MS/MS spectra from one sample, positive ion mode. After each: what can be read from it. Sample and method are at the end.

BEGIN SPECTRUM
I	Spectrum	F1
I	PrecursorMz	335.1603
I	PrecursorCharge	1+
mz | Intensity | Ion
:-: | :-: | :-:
303.1338 | 100.0 | C16H19N2O4+ (loss of CH4O)
335.1602 | 87.6 | C17H23N2O5+ precursor
229.0986 | 15.5 | 
317.1480 | 11.5 | 
275.1381 | 8.3 | C15H19N2O3+ (loss of C2H4O2)
303.0992 | 6.7 | 
271.1060 | 6.5 | 
317.1101 | 6.2 | 
275.1013 | 6.2 | 
88.0757 | 5.4 | C4H10NO+
END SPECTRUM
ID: Composition C17H23N2O5+; not identified further. tR 3.9 min.

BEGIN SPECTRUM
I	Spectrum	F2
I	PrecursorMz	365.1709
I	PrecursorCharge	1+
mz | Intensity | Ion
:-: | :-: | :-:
365.1712 | 100.0 | C18H25N2O6+ precursor
347.1593 | 26.0 | C18H23N2O5+ (loss of H2O)
333.1450 | 16.5 | C17H21N2O5+ (loss of CH4O)
315.1331 | 13.0 | C17H19N2O4+ (loss of CH6O2)
333.1059 | 8.3 | 
347.1192 | 7.8 | 
329.1410 | 6.1 | 
287.1358 | 5.3 | C13H21NO6+•
291.1322 | 5.1 | 
241.1218 | 4.9 | C16H17O2+
END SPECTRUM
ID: Composition C18H25N2O6+; not identified further. tR 4.1 min.

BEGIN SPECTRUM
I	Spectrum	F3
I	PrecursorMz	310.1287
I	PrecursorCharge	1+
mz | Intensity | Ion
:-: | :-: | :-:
138.0914 | 100.0 | C8H12NO+
310.1294 | 92.1 | C15H20NO6+ precursor
292.1191 | 63.1 | 
232.0967 | 43.2 | C13H14NO3+ (loss of C2H6O3)
250.1069 | 39.4 | C13H16NO4+ (loss of C2H4O2)
278.1032 | 37.6 | C14H16NO5+ (loss of CH4O)
264.1244 | 25.4 | 
278.1752 | 24.9 | 
246.1123 | 23.9 | C14H16NO3+ (loss of CH2O2 + H2O)
204.1016 | 23.6 | C12H14NO2+
END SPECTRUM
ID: Composition C15H20NO6+; not identified further. tR 4.1 min.

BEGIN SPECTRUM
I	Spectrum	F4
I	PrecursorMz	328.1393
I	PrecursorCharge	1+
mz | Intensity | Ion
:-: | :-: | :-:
140.1070 | 100.0 | C8H14NO+
296.1136 | 26.4 | C14H18NO6+ (loss of CH4O)
328.1372 | 20.5 | C15H22NO7+ precursor
293.1023 | 19.3 | C15H17O6+ (loss of H2O + NH3)
310.1285 | 18.9 | C15H20NO6+ (loss of H2O)
171.0287 | 17.8 | C7H7O5+
311.1124 | 17.6 | C15H19O7+ (loss of NH3)
250.1080 | 15.2 | C13H16NO4+ (loss of C2H6O3)
293.1382 | 12.5 | 
278.1030 | 11.8 | C14H16NO5+ (loss of CH6O2)
END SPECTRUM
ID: Composition C15H22NO7+; not identified further. tR 4.2 min.

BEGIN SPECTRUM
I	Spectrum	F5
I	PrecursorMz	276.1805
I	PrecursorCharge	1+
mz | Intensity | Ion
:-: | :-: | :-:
226.1439 | 100.0 | C12H20NO3+ (loss of CH6O2)
194.1176 | 50.1 | C11H16NO2+ (loss of C2H10O3)
177.0911 | 44.4 | C11H13O2+ (loss of C2H13NO3)
170.1176 | 34.1 | C9H16NO2+
209.1173 | 30.4 | C12H17O3+ (loss of CH9NO2)
102.0550 | 24.9 | C4H8NO2+
184.1334 | 17.2 | C10H18NO2+ (loss of C3H8O3)
135.0804 | 16.4 | C9H11O+
202.1439 | 13.8 | C10H20NO3+ (loss of C3H6O2)
131.0855 | 12.4 | C10H11+
END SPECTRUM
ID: Ion C13H26NO5+, likely [M+H]+ of C13H25NO5; structure open. tR 4.5 min.

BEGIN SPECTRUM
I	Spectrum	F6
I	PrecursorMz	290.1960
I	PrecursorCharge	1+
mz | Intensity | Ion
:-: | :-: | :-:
240.1595 | 100.0 | C13H22NO3+ (loss of CH6O2)
208.1333 | 59.2 | C12H18NO2+ (loss of C2H10O3)
184.1332 | 48.8 | C10H18NO2+
191.1066 | 39.6 | C12H15O2+ (loss of C2H13NO3)
102.0549 | 27.5 | C4H8NO2+
198.1488 | 19.9 | C11H20NO2+ (loss of C3H8O3)
223.1329 | 17.4 | C13H19O3+ (loss of CH9NO2)
149.0961 | 15.3 | C10H13O+
216.1595 | 15.1 | C11H22NO3+ (loss of C3H6O2)
145.1010 | 12.2 | C11H13+
END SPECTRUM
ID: Ion C14H28NO5+, likely [M+H]+ of C14H27NO5; structure open. tR 5.2 min.

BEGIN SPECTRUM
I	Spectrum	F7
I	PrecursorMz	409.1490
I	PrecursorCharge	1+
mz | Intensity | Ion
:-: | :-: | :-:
409.1489 | 100.0 | C20H25O9+ precursor
285.1125 | 46.6 | C17H17O4+
243.1009 | 43.8 | C15H15O3+
391.1836 | 42.3 | 
377.1222 | 41.1 | C19H21O8+ (loss of CH4O)
271.0974 | 40.8 | C16H15O4+
313.1436 | 39.9 | C19H21O4+ (loss of CH4O5)
331.1190 | 39.8 | 
257.1174 | 38.9 | C16H17O3+
271.1318 | 38.0 | 
END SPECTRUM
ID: Ion C20H25O9+, likely [M+H]+ of C20H24O9; structure open. tR 5.6 min.
Ranked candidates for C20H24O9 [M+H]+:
COC(=O)C(C)C1OC(=O)C=C2C1C(O)C1OC(=O)C3(C)C(O)C4OC4C2(C)C13 (in silico), p=8%
CC1C(=O)OC2CC34C5OC(=O)C3(OC3OC(=O)C(O)C34C(C(C)(C)C)C5O)C21, p=4%
C=C(C(=O)OC)C1CC(=O)CC2OC3C(CC(C)(O)CC2=O)OC(=O)C32OC2C1, p=3%
something else, p=85%

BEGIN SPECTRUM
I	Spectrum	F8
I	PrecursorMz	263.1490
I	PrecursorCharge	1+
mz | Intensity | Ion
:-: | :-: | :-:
135.0805 | 100.0 | C9H11O+
195.1017 | 81.4 | C11H15O3+ (loss of CH8O3)
163.0755 | 63.8 | C10H11O2+
153.0911 | 42.9 | C9H13O2+
107.0856 | 39.7 | C8H11+
125.0962 | 35.8 | C8H13O+
213.1122 | 34.7 | C11H17O4+ (loss of CH6O2)
169.0861 | 33.4 | C9H13O3+ (loss of C3H10O3)
117.0699 | 26.0 | C9H9+
171.1018 | 22.0 | C9H15O3+ (loss of C3H8O3)
END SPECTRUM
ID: Ion C12H23O6+, likely [M+H]+ of C12H22O6; structure open. tR 5.7 min.

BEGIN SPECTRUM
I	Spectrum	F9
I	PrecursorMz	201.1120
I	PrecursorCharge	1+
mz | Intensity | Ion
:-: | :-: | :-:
151.0754 | 100.0 | C9H11O2+ (loss of CH6O2)
123.0804 | 92.4 | C8H11O+ (loss of C2H6O3)
105.0699 | 19.8 | C8H9+ (loss of C2H8O4)
95.0855 | 17.7 | C7H11+
81.0700 | 8.0 | C6H9+
183.1016 | 6.7 | C10H15O3+ (loss of H2O)
133.0648 | 6.4 | C9H9O+ (loss of CH8O3)
79.0544 | 5.7 | C6H7+
169.0859 | 4.4 | C9H13O3+ (loss of CH4O)
141.0910 | 4.1 | C8H13O2+ (loss of C2H4O2)
END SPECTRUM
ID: Composition C10H17O4+; not identified further. tR 5.8 min.

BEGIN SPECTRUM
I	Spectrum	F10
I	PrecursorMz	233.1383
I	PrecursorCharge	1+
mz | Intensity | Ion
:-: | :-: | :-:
151.0755 | 100.0 | C9H11O2+ (loss of C2H10O3)
123.0805 | 44.3 | C8H11O+
183.1017 | 10.2 | C10H15O3+ (loss of CH6O2)
105.0700 | 8.9 | C8H9+
95.0856 | 8.1 | C7H11+
133.0648 | 6.5 | C9H9O+
END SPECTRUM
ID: Ion C11H21O5+, likely [M+H]+ of C11H20O5; structure open. tR 6.1 min.

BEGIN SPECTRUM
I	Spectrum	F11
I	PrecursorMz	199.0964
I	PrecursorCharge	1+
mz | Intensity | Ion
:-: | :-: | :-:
139.0753 | 100.0 | C8H11O2+ (loss of C2H4O2)
167.0704 | 40.7 | C9H11O3+ (loss of CH4O)
111.0805 | 22.5 | C7H11O+ (loss of C3H4O3)
93.0699 | 18.9 | C7H9+
121.0648 | 6.9 | C8H9O+ (loss of C2H6O3)
83.0857 | 5.0 | C6H11+
END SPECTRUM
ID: Composition C10H15O4+; not identified further. tR 6.2 min.

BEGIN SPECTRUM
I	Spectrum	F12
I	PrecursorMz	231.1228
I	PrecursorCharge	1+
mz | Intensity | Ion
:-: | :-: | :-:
139.0754 | 100.0 | C8H11O2+ (loss of C3H8O3)
167.0704 | 70.1 | C9H11O3+ (loss of C2H8O2)
93.0699 | 18.1 | C7H9+
111.0805 | 13.5 | C7H11O+
121.0648 | 9.4 | C8H9O+
157.0861 | 6.5 | C8H13O3+ (loss of C3H6O2)
199.0965 | 6.4 | C10H15O4+ (loss of CH4O)
171.1018 | 5.5 | C9H15O3+ (loss of C2H4O2)
185.0810 | 5.2 | C9H13O4+ (loss of C2H6O)
END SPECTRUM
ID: Ion C11H19O5+, likely [M+H]+ of C11H18O5; structure open. tR 6.3 min.
Ranked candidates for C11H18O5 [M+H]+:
dimethyl 4-oxononanedioate, COC(=O)CCCCC(=O)CCC(=O)OC, p=15%
something else, p=85%

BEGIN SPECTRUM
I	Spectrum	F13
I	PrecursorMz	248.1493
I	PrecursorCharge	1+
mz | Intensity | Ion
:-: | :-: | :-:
167.0704 | 100.0 | C9H11O3+ (loss of C2H11NO2)
139.0754 | 87.9 | C8H11O2+
199.0965 | 36.3 | C10H15O4+ (loss of CH7NO)
93.0699 | 11.5 | C7H9+
111.0805 | 8.4 | C7H11O+
185.0809 | 8.0 | C9H13O4+ (loss of C2H9NO)
171.1015 | 7.6 | C9H15O3+ (loss of C2H7NO2)
121.0648 | 6.4 | C8H9O+
153.0911 | 4.0 | C9H13O2+ (loss of C2H9NO3)
END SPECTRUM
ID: Composition C11H22NO5+; not identified further. tR 6.3 min.

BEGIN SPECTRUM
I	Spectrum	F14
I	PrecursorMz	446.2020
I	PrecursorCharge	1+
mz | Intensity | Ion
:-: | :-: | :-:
379.1383 | 100.0 | C19H23O8+ (loss of CH9NO2)
351.1446 | 100.0 | C18H23O7+ (loss of C2H9NO3)
319.1182 | 83.3 | C17H19O6+
291.1227 | 71.2 | 
333.1338 | 66.1 | C18H21O6+
411.1636 | 65.6 | 
301.1070 | 64.8 | C17H17O5+
397.1511 | 64.7 | 
305.1384 | 59.9 | C17H21O5+
273.1126 | 58.9 | 
END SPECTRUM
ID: Ion C20H32NO10+, likely [M+NH4]+ of C20H28O10; structure open. tR 6.5 min.

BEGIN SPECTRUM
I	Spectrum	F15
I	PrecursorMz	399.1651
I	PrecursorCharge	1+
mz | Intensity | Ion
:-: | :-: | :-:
261.1118 | 100.0 | C15H17O4+
247.0960 | 77.8 | C14H15O4+
289.1070 | 76.4 | C16H17O5+
321.1336 | 74.6 | C17H21O6+ (loss of C2H6O3)
303.1226 | 70.3 | C17H19O5+ (loss of C2H8O4)
243.1015 | 67.5 | 
201.0910 | 66.8 | C13H13O2+
229.0861 | 63.5 | 
215.1070 | 63.3 | C14H15O2+
307.1180 | 58.9 | C16H19O6+ (loss of C3H8O3)
END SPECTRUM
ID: Ion C19H27O9+, likely [M+H]+ of C19H26O9; structure open. tR 6.6 min.

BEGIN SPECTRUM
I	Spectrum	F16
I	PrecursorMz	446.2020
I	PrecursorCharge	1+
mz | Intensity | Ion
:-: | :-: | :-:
379.1387 | 100.0 | C19H23O8+ (loss of CH9NO2)
319.1179 | 92.2 | C17H19O6+
351.1444 | 91.4 | C18H23O7+ (loss of C2H9NO3)
397.1487 | 78.8 | C19H25O9+ (loss of CH7NO)
337.1285 | 75.5 | C17H21O7+
411.1624 | 66.9 | 
291.1229 | 66.8 | 
273.1124 | 65.1 | 
347.1125 | 58.9 | C18H19O7+ (loss of C2H13NO3)
259.0961 | 55.0 | 
END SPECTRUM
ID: Composition C20H32NO10+; not identified further. tR 6.9 min.

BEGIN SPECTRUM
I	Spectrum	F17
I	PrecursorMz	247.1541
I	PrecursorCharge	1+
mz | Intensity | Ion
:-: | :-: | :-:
165.0912 | 100.0 | C10H13O2+ (loss of C2H10O3)
119.0856 | 74.5 | C9H11+
137.0962 | 70.5 | C9H13O+
197.1173 | 23.9 | C11H17O3+ (loss of CH6O2)
147.0805 | 20.0 | C10H11O+
95.0856 | 9.5 | C7H11+
91.0543 | 8.2 | C7H7+
109.1013 | 7.2 | C8H13+
183.1018 | 5.1 | C10H15O3+ (loss of C2H8O2)
93.0699 | 4.9 | C7H9+
END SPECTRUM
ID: Ion C12H23O5+, likely [M+H]+ of C12H22O5; structure open. tR 7.1 min.

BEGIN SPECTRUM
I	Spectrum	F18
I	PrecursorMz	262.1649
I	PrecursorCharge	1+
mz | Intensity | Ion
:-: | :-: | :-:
153.0910 | 100.0 | C9H13O2+
213.1121 | 52.8 | C11H17O4+ (loss of CH7NO)
181.0859 | 49.0 | C10H13O3+ (loss of C2H11NO2)
199.0965 | 47.0 | C10H15O4+ (loss of C2H9NO)
125.0961 | 19.2 | C8H13O+
107.0855 | 13.9 | C8H11+
135.0804 | 12.6 | C9H11O+
167.1067 | 9.5 | C10H15O2+ (loss of C2H9NO3)
185.1172 | 6.6 | C10H17O3+ (loss of C2H7NO2)
93.0699 | 4.9 | C7H9+
END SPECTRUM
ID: Composition C12H24NO5+; not identified further. tR 7.2 min.

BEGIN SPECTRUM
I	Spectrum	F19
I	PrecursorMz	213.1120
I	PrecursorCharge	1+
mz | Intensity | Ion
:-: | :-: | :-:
153.0910 | 100.0 | C9H13O2+ (loss of C2H4O2)
125.0961 | 59.0 | C8H13O+ (loss of C3H4O3)
107.0855 | 31.8 | C8H11+
181.0859 | 21.2 | C10H13O3+ (loss of CH4O)
135.0804 | 17.5 | C9H11O+ (loss of C2H6O3)
199.0965 | 12.9 | C10H15O4+ (loss of CH2)
163.0754 | 9.9 | C10H11O2+ (loss of CH6O2)
93.0699 | 8.1 | C7H9+
79.0544 | 5.6 | C6H7+
117.0699 | 4.8 | C9H9+ (loss of C2H8O4)
END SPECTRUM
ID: Composition C11H17O4+; not identified further. May be an in-source fragment. May be an in-source fragment of F18. tR 7.2 min.

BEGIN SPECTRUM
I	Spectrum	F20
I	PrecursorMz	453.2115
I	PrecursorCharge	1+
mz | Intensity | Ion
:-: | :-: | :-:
343.1544 | 100.0 | C20H23O5+
297.1489 | 92.9 | 
357.1706 | 83.3 | C21H25O5+ (loss of C2H8O4)
255.1012 | 77.9 | 
315.1235 | 71.8 | 
241.1227 | 71.1 | C16H17O2+
269.1172 | 68.2 | 
325.1430 | 68.1 | C20H21O4+
283.1323 | 66.3 | 
375.1386 | 63.5 | 
END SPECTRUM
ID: Composition C23H33O9+; not identified further. This ion alone may not settle the call. tR 7.5 min.

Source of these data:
Source given for the study: environmental samples
MS platform: Q Exactive
Sample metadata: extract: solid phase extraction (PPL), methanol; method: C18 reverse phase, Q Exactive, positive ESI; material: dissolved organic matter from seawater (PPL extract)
Title: Lab ETNP 2017 and 2018
